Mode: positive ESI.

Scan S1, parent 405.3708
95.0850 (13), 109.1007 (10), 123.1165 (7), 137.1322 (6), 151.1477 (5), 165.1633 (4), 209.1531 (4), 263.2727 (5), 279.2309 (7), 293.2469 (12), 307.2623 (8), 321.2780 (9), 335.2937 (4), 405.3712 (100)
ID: Tentative composition C27H49O2+. tR 623 s.
Fragment ions: 95.0850 = C7H11+; 109.1007 = C8H13+; 123.1165 = C9H15+; 137.1322 = C10H17+; 151.1477 = C11H19+; 165.1633 = C12H21+; 209.1531 = C13H21O2+; 263.2727 = C19H35+; 279.2309 = C18H31O2+; 293.2469 = C19H33O2+; 307.2623 = C20H35O2+ loss of C7H14; 321.2780 = C21H37O2+ loss of C6H12; 335.2937 = C22H39O2+ loss of C5H10; 405.3712 = precursor

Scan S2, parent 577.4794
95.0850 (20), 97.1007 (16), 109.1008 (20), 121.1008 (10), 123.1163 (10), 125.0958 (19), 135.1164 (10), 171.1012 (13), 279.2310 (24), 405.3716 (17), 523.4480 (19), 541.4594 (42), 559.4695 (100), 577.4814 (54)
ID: Composition C36H65O5+; not identified further. tR 642 s.
Fragment ions: 95.0850 = C7H11+; 97.1007 = C7H13+; 109.1008 = C8H13+; 121.1008 = C9H13+; 123.1163 = C9H15+; 125.0958 = C8H13O+; 135.1164 = C10H15+; 171.1012 = C9H15O3+; 279.2310 = C18H31O2+; 405.3716 = C27H49O2+; 523.4480 = C36H59O2+ loss of 3 H2O; 541.4594 = C36H61O3+ loss of 2 H2O; 559.4695 = C36H63O4+ loss of H2O; 577.4814 = precursor

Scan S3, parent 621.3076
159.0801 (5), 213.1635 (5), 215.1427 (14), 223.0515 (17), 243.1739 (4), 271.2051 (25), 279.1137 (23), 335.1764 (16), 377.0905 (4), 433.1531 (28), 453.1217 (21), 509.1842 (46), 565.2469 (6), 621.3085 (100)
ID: Likely formula C33H50O7P2 ([M+H]+, ion C33H51O7P2+). Class: Benzene and substituted derivatives. tR 713 s.
Fragment ions: 159.0801 = C11H11O+; 213.1635 = C16H21+; 215.1427 = C15H19O+; 223.0515 = C11H12O3P+; 243.1739 = C17H23O+; 271.2051 = C19H27O+; 279.1137 = C15H20O3P+; 335.1764 = C19H28O3P+; 377.0905 = C15H23O7P2+; 433.1531 = C19H31O7P2+; 453.1217 = C21H27O7P2+; 509.1842 = C25H35O7P2+; 565.2469 = C29H43O7P2+ loss of C4H8; 621.3085 = precursor
Ranked candidates for C33H50O7P2 [M+H]+: CC(C)(C)c1ccc(OP2OCC3(CO2)COP(=O)(Oc2ccc(C(C)(C)C)cc2C(C)(C)C)OC3)c(C(C)(C)C)c1: 0.30; CC(C)(C)c1ccc(OP2(=O)OCC3(CO2)COP(=O)(c2ccc(C(C)(C)C)cc2C(C)(C)C)OC3)c(C(C)(C)C)c1 (in silico): 0.04; other: 0.66

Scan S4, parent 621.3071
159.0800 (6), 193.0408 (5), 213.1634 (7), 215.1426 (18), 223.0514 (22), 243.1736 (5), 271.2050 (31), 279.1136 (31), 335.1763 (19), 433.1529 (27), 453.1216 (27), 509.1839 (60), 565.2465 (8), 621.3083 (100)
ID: Likely formula C33H50O7P2 ([M+H]+, ion C33H51O7P2+). Class: Benzene and substituted derivatives. tR 723 s.
Fragment ions: 159.0800 = C11H11O+; 213.1634 = C16H21+; 215.1426 = C15H19O+; 223.0514 = C11H12O3P+; 243.1736 = C17H23O+; 271.2050 = C19H27O+; 279.1136 = C15H20O3P+; 335.1763 = C19H28O3P+; 433.1529 = C19H31O7P2+; 453.1216 = C21H27O7P2+; 509.1839 = C25H35O7P2+; 565.2465 = C29H43O7P2+ loss of C4H8; 621.3083 = precursor
Ranked candidates for C33H50O7P2 [M+H]+: CC(C)(C)c1ccc(OP2OCC3(CO2)COP(=O)(Oc2ccc(C(C)(C)C)cc2C(C)(C)C)OC3)c(C(C)(C)C)c1: 0.30; CC(C)(C)c1ccc(OP2(=O)OCC3(CO2)COP(=O)(c2ccc(C(C)(C)C)cc2C(C)(C)C)OC3)c(C(C)(C)C)c1 (in silico): 0.04; other: 0.66

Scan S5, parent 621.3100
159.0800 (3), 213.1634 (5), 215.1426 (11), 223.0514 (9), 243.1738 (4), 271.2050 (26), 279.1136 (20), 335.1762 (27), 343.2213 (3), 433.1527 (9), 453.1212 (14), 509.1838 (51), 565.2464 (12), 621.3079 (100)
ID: Likely formula C33H50O7P2 ([M+H]+, ion C33H51O7P2+). Class: Benzene and substituted derivatives. tR 734 s.
Fragment ions: 159.0800 = C11H11O+; 213.1634 = C16H21+; 215.1426 = C15H19O+; 223.0514 = C11H12O3P+; 243.1738 = C17H23O+; 271.2050 = C19H27O+; 279.1136 = C15H20O3P+; 335.1762 = C19H28O3P+; 433.1527 = C19H31O7P2+; 453.1212 = C21H27O7P2+; 509.1838 = C25H35O7P2+; 565.2464 = C29H43O7P2+ loss of C4H8; 621.3079 = precursor
Ranked candidates for C33H50O7P2 [M+H]+: CC(C)(C)c1ccc(OP2OCC3(CO2)COP(=O)(Oc2ccc(C(C)(C)C)cc2C(C)(C)C)OC3)c(C(C)(C)C)c1: 0.30; CC(C)(C)c1ccc(OP2(=O)OCC3(CO2)COP(=O)(c2ccc(C(C)(C)C)cc2C(C)(C)C)OC3)c(C(C)(C)C)c1 (in silico): 0.04; other: 0.66

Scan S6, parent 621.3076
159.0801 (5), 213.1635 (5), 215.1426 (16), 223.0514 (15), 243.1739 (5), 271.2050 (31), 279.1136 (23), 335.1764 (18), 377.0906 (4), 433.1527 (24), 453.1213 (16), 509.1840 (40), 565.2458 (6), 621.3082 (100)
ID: Likely formula C33H50O7P2 ([M+H]+, ion C33H51O7P2+). Class: Benzene and substituted derivatives. tR 748 s.
Fragment ions: 159.0801 = C11H11O+; 213.1635 = C16H21+; 215.1426 = C15H19O+; 223.0514 = C11H12O3P+; 243.1739 = C17H23O+; 271.2050 = C19H27O+; 279.1136 = C15H20O3P+; 335.1764 = C19H28O3P+; 377.0906 = C15H23O7P2+; 433.1527 = C19H31O7P2+; 453.1213 = C21H27O7P2+; 509.1840 = C25H35O7P2+; 565.2458 = C29H43O7P2+ loss of C4H8; 621.3082 = precursor
Ranked candidates for C33H50O7P2 [M+H]+: CC(C)(C)c1ccc(OP2OCC3(CO2)COP(=O)(Oc2ccc(C(C)(C)C)cc2C(C)(C)C)OC3)c(C(C)(C)C)c1: 0.30; CC(C)(C)c1ccc(OP2(=O)OCC3(CO2)COP(=O)(c2ccc(C(C)(C)C)cc2C(C)(C)C)OC3)c(C(C)(C)C)c1 (in silico): 0.04; other: 0.66

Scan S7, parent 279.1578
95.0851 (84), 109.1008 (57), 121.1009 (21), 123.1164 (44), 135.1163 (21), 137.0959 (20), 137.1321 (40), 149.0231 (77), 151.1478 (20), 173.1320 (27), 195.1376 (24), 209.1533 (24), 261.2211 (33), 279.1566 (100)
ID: Composition C16H23O4+; not identified further. tR 767 s.
Fragment ions: 95.0851 = C7H11+; 109.1008 = C8H13+; 121.1009 = C9H13+; 123.1164 = C9H15+; 135.1163 = C10H15+; 137.0959 = C9H13O+; 137.1321 = C10H17+; 149.0231 = C8H5O3+; 151.1478 = C11H19+; 173.1320 = C13H17+; 195.1376 = C12H19O2+ loss of C4H4O2; 209.1533 = C13H21O2+ loss of C3H2O2; 279.1566 = precursor

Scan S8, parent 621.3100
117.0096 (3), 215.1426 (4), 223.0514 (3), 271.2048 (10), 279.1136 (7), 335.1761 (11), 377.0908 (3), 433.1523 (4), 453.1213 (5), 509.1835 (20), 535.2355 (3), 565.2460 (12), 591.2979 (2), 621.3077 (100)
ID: Likely formula C33H50O7P2 ([M+H]+, ion C33H51O7P2+). tR 771 s.
Fragment ions: 215.1426 = C15H19O+; 223.0514 = C11H12O3P+; 271.2048 = C19H27O+; 279.1136 = C15H20O3P+; 335.1761 = C19H28O3P+; 377.0908 = C15H23O7P2+; 433.1523 = C19H31O7P2+; 453.1213 = C21H27O7P2+; 509.1835 = C25H35O7P2+; 535.2355 = C28H41O6P2+ loss of C5H10O; 565.2460 = C29H43O7P2+ loss of C4H8; 591.2979 = C32H49O6P2+ loss of CH2O; 621.3077 = precursor
Ranked candidates for C33H50O7P2 [M+H]+: CC(C)(C)c1ccc(OP2OCC3(CO2)COP(=O)(Oc2ccc(C(C)(C)C)cc2C(C)(C)C)OC3)c(C(C)(C)C)c1: 0.30; CC(C)(C)c1ccc(OP2(=O)OCC3(CO2)COP(=O)(c2ccc(C(C)(C)C)cc2C(C)(C)C)OC3)c(C(C)(C)C)c1 (in silico): 0.04; other: 0.66

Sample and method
Species: Homo sapiens
MS platform: LTQ Velos ETD
Study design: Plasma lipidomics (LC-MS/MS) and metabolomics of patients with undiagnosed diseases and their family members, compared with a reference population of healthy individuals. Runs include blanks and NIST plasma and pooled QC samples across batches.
Method: LC-MS/MS lipidomics, positive mode
Clinical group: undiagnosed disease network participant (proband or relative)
Material: blood plasma
Data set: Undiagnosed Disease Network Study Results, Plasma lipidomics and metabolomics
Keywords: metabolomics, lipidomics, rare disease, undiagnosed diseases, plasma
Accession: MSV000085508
